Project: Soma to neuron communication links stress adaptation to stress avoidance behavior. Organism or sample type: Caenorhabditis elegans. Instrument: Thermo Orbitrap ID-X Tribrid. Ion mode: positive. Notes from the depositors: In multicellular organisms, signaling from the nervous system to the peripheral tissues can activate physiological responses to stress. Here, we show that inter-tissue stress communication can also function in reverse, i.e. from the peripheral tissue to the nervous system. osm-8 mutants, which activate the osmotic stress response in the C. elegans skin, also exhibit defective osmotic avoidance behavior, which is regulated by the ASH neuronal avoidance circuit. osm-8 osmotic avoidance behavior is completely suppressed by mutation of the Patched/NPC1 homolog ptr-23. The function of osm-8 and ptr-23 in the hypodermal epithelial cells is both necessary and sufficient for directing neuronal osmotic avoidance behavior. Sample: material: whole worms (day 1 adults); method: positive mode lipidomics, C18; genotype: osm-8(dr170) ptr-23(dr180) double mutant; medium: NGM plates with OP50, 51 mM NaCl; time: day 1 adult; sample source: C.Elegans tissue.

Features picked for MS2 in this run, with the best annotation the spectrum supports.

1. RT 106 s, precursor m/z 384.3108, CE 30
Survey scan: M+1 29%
small: 325.237 [C19H33O4+ loss of C3H9N] 205.195 [C15H25+] 163.148 [C12H19+] 151.147 [C11H19+] 144.101 [C7H14NO2+] 123.117 [C9H15+] 113.096 [C7H13O+] 111.081 [C7H11O+] 109.101 [C8H13+] 102.128 [C6H16N+] 88.112 [C5H14N+] 60.081 [C3H10N+]. large: 384.311 [C22H42NO4+ precursor] 85.028 [C4H5O2+].
Interpretation: [M+H]+ of CAR 15:1, C22H41NO4 (rule-based lipid annotation). Double-bond position and branching are not determined.

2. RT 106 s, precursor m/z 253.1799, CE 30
large: 248.124 177.129 172.042 137.132 [C10H17+] 123.080 [C8H11O+] 115.075 [C6H11O2+] 113.059 [C6H9O2+] 111.081 [C7H11O+] 109.101 [C8H13+] 90.927.
Interpretation: Ion formula C15H25O3+; adduct and structure open.
Candidates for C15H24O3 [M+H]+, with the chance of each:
- 2-Hydroxyisodavanone D, C=CC1(C)CCC(C(C)C(=O)C=CC(C)(C)O)O1 22%
- C=CC1(C)CCC(C(C)C2C=CC(C)(C)OO2)O1 7%
- CCCCC(C=O)=CC1C(C(=O)OCC)C1(C)C 4%
- something else 67%

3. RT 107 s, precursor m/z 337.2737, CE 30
large: 337.274 [C21H37O3+ precursor] 305.913 153.092 137.097 123.118 123.081 [C8H11O+] 121.102 [C9H13+] 111.081 [C7H11O+] 109.101 [C8H13+] 101.060 [C5H9O2+] 97.065 [C6H9O+] 95.882.
Interpretation: Ion formula C21H37O3+; adduct and structure open.
